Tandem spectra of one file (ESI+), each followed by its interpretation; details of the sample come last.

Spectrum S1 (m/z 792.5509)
651.5295/100
734.5646/78
184.0722/28 C5H15NO4P+
607.5541/28
606.5508/6
605.5472/4 C39H73O4+
790.0328/2
356.2940/1
339.2898/1
Formula only (level 4): ion C45H79NO8P+; adduct uncertain. Eluted at 6.5 min.

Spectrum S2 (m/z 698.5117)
698.5105/100 precursor
335.2580/31 C21H35O3+
364.2603/14 C18H39NO4P+
557.4905/11 C37H65O3+
311.2561/3 C19H35O3+
313.2742/3 C19H37O3+
386.2430/3 C20H37NO4P+
388.2604/3 C20H39NO4P+
458.2640/3 C23H41NO6P+
680.4912/2
C39H73NO7P+; most likely C39H72NO7P as [M+H]+. No structure assigned. Class: Glycerophospholipids. Eluted at 6.3 min.

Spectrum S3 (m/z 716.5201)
575.4993/100 C37H67O4+
716.5249/53 precursor
184.0730/14 C5H15NO4P+
339.2893/1
The ion is C39H75NO8P+. Class: Glycerophospholipids. Eluted at 6.3 min.

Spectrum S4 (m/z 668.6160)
633.5809/100 C41H77O4+ loss of H2O + NH3
668.6187/48 precursor
369.3343/17 C23H45O3+
339.2881/13 C21H39O3+
395.3504/8 C25H47O3+
313.2743/8 C19H37O3+
341.3034/6 C21H41O3+
367.3223/5
651.5951/5
423.3787/4
C41H82NO5+; most likely C41H78O5 as [M+NH4]+. No structure assigned. Class: Glycerolipids. Eluted at 8.8 min.

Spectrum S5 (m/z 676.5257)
313.2721/100 C19H37O3+
676.5224/78 precursor
364.2598/78 C18H39NO4P+
535.5065/47
436.2809/12
279.2678/9
658.5130/7
266.2834/6 C18H36N+
285.2407/4 C17H33O3+
257.2462/3 C16H33O2+
Tentative: PE O-32:1 (C37H74NO7P, [M+H]+). (ether phosphatidylethanolamine). Eluted at 6.9 min.

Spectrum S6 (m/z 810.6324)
810.6306/100 precursor
669.6143/16 C45H81O3+
419.3483/10
391.3187/7 C25H43O3+
420.3207/4 C22H47NO4P+
392.2912/4 C20H43NO4P+
337.2732/3 C21H37O3+
474.3732/3
363.2874/3 C23H39O3+
792.6257/2 C47H87NO6P+ loss of H2O
The ion is C47H89NO7P+. Class: Glycerophospholipids. Eluted at 8.3 min.

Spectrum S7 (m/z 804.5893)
804.5896/100 precursor
415.3190/14 C27H43O3+
663.5674/11
387.2883/10 C25H39O3+
390.2760/6
746.5892/6
418.3068/5 C22H45NO4P+
605.5495/4 C39H73O4+
389.3050/4 C25H41O3+
416.2920/2
The ion is C47H83NO7P+. Class: Glycerophospholipids. Eluted at 7.3 min.

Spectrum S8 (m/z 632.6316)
632.6315/100 precursor
264.2679/55 C18H34N+
614.6222/24 C42H80NO+ loss of H2O
282.2790/13 C18H36NO+
252.2687/8 C17H34N+
602.6226/7 C41H80NO+ loss of CH2O
368.3882/3 C24H50NO+
630.6126/2
The ion is C42H82NO2+. Class: Sphingolipids. Eluted at 8.9 min.

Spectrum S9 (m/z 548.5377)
548.5389/100 precursor
264.2685/59 C18H34N+
530.5289/11 C36H68NO+ loss of H2O
282.2801/10 C18H36NO+
252.2673/6 C17H34N+
518.5306/3 C35H68NO+ loss of CH2O
284.2961/2
546.7896/1
The ion is C36H70NO2+. Class: Sphingolipids. Eluted at 7.4 min.

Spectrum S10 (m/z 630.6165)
630.6152/100 precursor
264.2679/46 C18H34N+
612.6063/19 C42H78NO+ loss of H2O
282.2790/9 C18H36NO+
600.6051/5 C41H78NO+ loss of CH2O
252.2677/5 C17H34N+
628.5988/1
366.3719/1
The ion is C42H80NO2+. Class: Sphingolipids. Eluted at 8.4 min.

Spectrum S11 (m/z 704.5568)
313.2711/100 C19H37O3+
392.2897/94 C20H43NO4P+
704.5508/87 precursor
563.5356/58 C37H71O3+
436.2794/14
307.2977/11 C21H39O+
341.3032/11
686.5406/9
294.3136/7
364.2595/5
Level 3: C39H78NO7P | [M+H]+ | PE O-34:1 or isomer. Class: ether phosphatidylethanolamine. Eluted at 7.5 min.

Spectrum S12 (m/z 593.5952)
593.5940/100 precursor
310.3094/37 C20H40NO+
327.3358/20 C20H43N2O+
309.3254/19 C20H41N2+
575.5863/1
338.3402/1
282.2778/1
The ion is C38H77N2O2+. Class: Fatty Acyls. Eluted at 8.1 min.

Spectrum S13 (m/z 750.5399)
750.5389/100 precursor
387.2871/86 C25H39O3+
361.2717/78 C23H37O3+
609.5204/71
390.2747/67 C20H41NO4P+
364.2598/51 C18H39NO4P+
484.2807/12 C25H43NO6P+
732.5291/11 C43H75NO6P+ loss of H2O
510.2963/10 C27H45NO6P+
184.0724/8 C5H15NO4P+
The ion is C43H77NO7P+. Class: Glycerophospholipids. Eluted at 6.7 min.

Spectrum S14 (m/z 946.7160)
946.7101/100 precursor
928.7015/65 C52H98NO12+ loss of H2O
604.5977/60 C40H78NO2+
622.6110/11 C40H80NO3+
264.2682/8 C18H34N+
586.5881/6 C40H76NO+
766.6530/4 C46H88NO7+
815.6880/3
814.6932/2
761.6198/2
C52H100NO13+; most likely C52H99NO13 as [M+H]+. No structure assigned. Class: Sphingolipids. Eluted at 7.6 min.

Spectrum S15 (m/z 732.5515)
591.5326/100 C38H71O4+
184.0724/38 C5H15NO4P+
The ion is C40H79NO8P+. Class: Glycerophospholipids. Eluted at 7.1 min.

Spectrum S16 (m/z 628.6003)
628.5985/100 precursor
264.2672/20 C18H34N+
262.2509/11 C18H32N+
610.5889/7 C42H76NO+ loss of H2O
282.2767/3 C18H36NO+
280.2626/2 C18H34NO+
598.5909/2 C41H76NO+ loss of CH2O
252.2675/2 C17H34N+
279.2781/1
250.2500/1
The ion is C42H78NO2+. Class: Sphingolipids. Eluted at 8.1 min.

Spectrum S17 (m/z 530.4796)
495.4387/100 C31H59O4+ loss of H2O + NH3
313.2739/25 C19H37O3+
285.2434/22 C20H31N+•
530.4744/20 precursor
257.2098/16 C15H29O3+
513.4512/5 C31H61O5+ loss of NH3
264.2685/4 C18H34N+
314.2752/3
183.1716/2
229.2149/1
The ion is C31H64NO5+. Class: Glycerolipids. Eluted at 6.7 min.

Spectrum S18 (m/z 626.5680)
591.5311/100 C38H71O4+ loss of H2O + NH3
327.2882/47 C20H39O3+
339.2864/45 C21H39O3+
609.5413/9 C38H73O5+ loss of NH3
608.6024/8
299.2606/3
590.5819/2
313.2719/2
367.3263/2
353.3073/2
diacylglycerol; DG 17:0_18:1; C38H72O5; [M+NH4]+. Eluted at 8.1 min.

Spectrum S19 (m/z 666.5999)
631.5633/100 C41H75O4+ loss of H2O + NH3
666.6010/91 precursor
367.3206/27 C23H43O3+
339.2879/25 C21H39O3+
313.2731/20 C19H37O3+
393.3365/19 C25H45O3+
551.5068/13 C38H65NO+•
649.5798/10
341.3021/6 C21H41O3+
365.3032/5 C23H41O3+
Level 3: DG 38:2 | C41H76O5 | [M+NH4]+. Eluted at 8.4 min.

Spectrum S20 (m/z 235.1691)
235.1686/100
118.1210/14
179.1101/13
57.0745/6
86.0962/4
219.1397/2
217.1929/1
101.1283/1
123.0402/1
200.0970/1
No confident match or formula. Eluted at 8.4 min.

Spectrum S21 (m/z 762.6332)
184.0719/100 C5H15NO4P+
185.0749/59
186.0767/32
760.1433/10
124.9996/6 C2H6O4P+
385.2717/2
86.0977/2
ether phosphatidylcholine; PC O-35:0; C43H88NO7P; [M+H]+. Eluted at 6.6 min.

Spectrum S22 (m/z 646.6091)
628.5984/100 C42H78NO2+ loss of H2O
264.2679/35 C18H34N+
646.6080/31 precursor
610.5897/15 C42H76NO+ loss of 2 H2O
262.2527/13 C18H32N+
282.2793/7 C18H36NO+
629.5491/5
252.2679/4
598.5898/3
280.2629/2
ceramide; Cer 42:3;O2; C42H79NO3; [M+H]+. Sum composition; the individual chains are not resolved. Eluted at 8.0 min.

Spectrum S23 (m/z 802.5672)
802.5678/100 precursor
759.5234/12 C43H77NaO7P+ loss of C2H5N
640.6183/6
184.0726/6
661.5582/3
622.6152/2 C40H80NO3+
185.0766/1
164.0097/1
742.4922/1
605.5409/1
[M+Na]+ of PE O-40:5, C45H82NO7P. This ion alone may not settle the call. Eluted at 7.6 min.

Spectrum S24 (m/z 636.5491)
601.5153/100 C39H69O4+ loss of H2O + NH3
636.5530/90 precursor
339.2882/57 C21H39O3+
337.2724/45 C21H37O3+
619.5267/27 C39H71O5+ loss of NH3
313.2733/5 C19H37O3+
363.2858/4
365.3045/3
311.2588/3
263.2360/2
C39H74NO5+; most likely C39H70O5 as [M+NH4]+. No structure assigned. Class: Glycerolipids. Eluted at 7.6 min.

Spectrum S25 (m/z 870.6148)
870.6221/100 precursor
685.6078/50 C45H81O4+
812.6330/13
810.5251/9
811.5521/5
840.6439/2
767.4780/2
840.6153/2
755.5964/2
184.0732/1
Fragments are those of a phosphatidylserine. Mass fits PS 42:3, C48H88NO10P, as [M+H]+. Eluted at 7.4 min.

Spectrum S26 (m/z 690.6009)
690.5981/100 precursor
673.5721/49 C43H77O5+ loss of NH3
341.3030/29 C21H41O3+
655.5596/25
389.3042/22 C25H41O3+
315.2671/9 C22H35O+
575.4982/6
297.2547/3
391.3144/3
339.2890/2
Level 3: DG 18:0_22:4 | C43H76O5 | [M+NH4]+. Eluted at 8.3 min.

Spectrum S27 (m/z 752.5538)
752.5541/100 precursor
361.2733/55 C23H37O3+
392.2921/39
611.5384/23 C41H71O3+
484.2802/6 C25H43NO6P+
734.5438/4 C43H77NO6P+ loss of H2O
307.2987/3 C21H39O+
294.3146/3 C20H40N+
203.1796/2 C15H23+
269.2263/2
[M+H]+ of PE O-38:5, C43H78NO7P. Eluted at 7.3 min.

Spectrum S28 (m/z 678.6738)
660.6629/100 C44H86NO2+ loss of H2O
264.2681/32 C18H34N+
678.6742/29 precursor
643.6370/20 C44H83O2+ loss of H2O + NH3
642.6530/14 C44H84NO+ loss of 2 H2O
282.2787/6 C18H36NO+
252.2682/4
630.6534/3
292.3000/3
396.4200/2
[M+H]+ of Cer 18:1;O2/26:0, C44H87NO3 (rule-based lipid annotation). Eluted at 9.3 min.

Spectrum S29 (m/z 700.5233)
700.5264/100 precursor
311.2567/32 C19H35O3+
390.2752/19 C20H41NO4P+
559.5076/17 C37H67O3+
337.2722/12 C21H37O3+
313.2743/6 C19H37O3+
364.2604/5
388.2600/3 C20H39NO4P+
434.2695/3
682.5161/2 C39H73NO6P+ loss of H2O
C39H75NO7P+; most likely C39H74NO7P as [M+H]+. No structure assigned. Class: Glycerophospholipids. Eluted at 6.6 min.

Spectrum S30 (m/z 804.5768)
804.5732/100 precursor
605.5472/86 C39H73O4+
619.5602/54
184.0726/4
760.5751/3
786.6019/2
663.5307/2
746.5857/2
744.5876/2
787.5676/1
Fragments are those of a phosphatidylserine. Mass fits PS 37:1, C43H82NO10P, as [M+H]+. Eluted at 6.7 min.

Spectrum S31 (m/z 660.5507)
660.5493/100 precursor
643.5251/51 C41H71O5+ loss of NH3
625.5190/32 C41H69O4+ loss of H2O + NH3
363.2893/18 C23H39O3+
337.2726/14 C21H37O3+
339.2885/11 C21H39O3+
311.2558/5 C19H35O3+
389.3046/4 C25H41O3+
287.2325/3
314.2742/3
Level 3: DG 38:5 | C41H70O5 | [M+NH4]+. Eluted at 7.4 min.

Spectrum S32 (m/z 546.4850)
546.4861/100 precursor
263.1629/45 C16H23O3+
221.1525/29 C14H21O2+
165.0910/16 C10H13O2+
207.1026/6
251.1652/4
529.4562/3
203.1427/2 C14H19O+
149.0979/2
153.0878/2
The ion is C35H64NO3+. Class: Prenol lipids. Eluted at 8.0 min.

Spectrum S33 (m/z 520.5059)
264.2677/100 C18H34N+
520.5063/82 precursor
282.2787/21 C18H36NO+
502.4966/19 C34H64NO+ loss of H2O
252.2679/15 C17H34N+
490.4980/7 C33H64NO+ loss of CH2O
256.2623/3
518.8422/1
The ion is C34H66NO2+. Class: Sphingolipids. Eluted at 6.8 min.

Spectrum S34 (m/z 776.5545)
387.2883/100 C25H39O3+
390.2755/49 C20H41NO4P+
718.5710/42
635.5370/39 C43H71O3+
184.0722/36 C5H15NO4P+
510.2949/9 C27H45NO6P+
185.0758/8
361.2714/6 C23H37O3+
758.5450/4 C45H77NO6P+ loss of H2O
389.3030/4
The ion is C45H79NO7P+. Class: Glycerophospholipids. Eluted at 6.8 min.

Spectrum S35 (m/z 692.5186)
551.5016/100 C35H67O4+
692.5219/63 precursor
577.5148/21
675.4868/1
C37H75NO8P+; most likely C37H74NO8P as [M+H]+. No structure assigned. Class: Glycerophospholipids. Eluted at 6.7 min.

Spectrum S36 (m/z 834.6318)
834.6372/100 precursor
361.2730/20 C23H37O3+
474.3698/19 C26H53NO4P+
693.6155/12 C47H81O3+
387.2885/4 C25H39O3+
484.2801/2 C25H43NO6P+
448.3533/2 C24H51NO4P+
816.6229/2 C49H87NO6P+ loss of H2O
203.1797/1
548.4037/1
C49H89NO7P+; most likely C49H88NO7P as [M+H]+. No structure assigned. Class: Glycerophospholipids. Eluted at 8.2 min.

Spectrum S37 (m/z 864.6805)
864.6819/100 precursor
391.3185/10 C25H43O3+
723.6616/10 C49H87O3+
502.3962/6
474.3696/6
363.2902/6 C23H39O3+
417.3378/2
514.3458/1
486.2993/1 C25H45NO6P+
679.5719/1
C51H95NO7P+; most likely C51H94NO7P as [M+H]+. No structure assigned. Class: Glycerophospholipids. Eluted at 8.8 min.

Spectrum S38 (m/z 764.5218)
623.4996/100
579.5315/84 C37H71O4+
764.5215/73 precursor
313.2736/1
340.2827/1
327.2883/1
[M+H]+ of PE 38:6, C43H74NO8P (rule-based lipid annotation). Sum composition; the individual chains are not resolved. Eluted at 6.2 min.

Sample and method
Sample origin: Homo sapiens
Strain: GSC 8-11
Genotype: scrambled shRNA control
Material: cultured cells
Data set: Metabolomics Workbench ST000819 - GNPS - Looking for changes in lipid levels with knock out of ACADM (shACADM) (part II)
Tags: Metabolomics Workbench, ST000819, MS analysis
Accession: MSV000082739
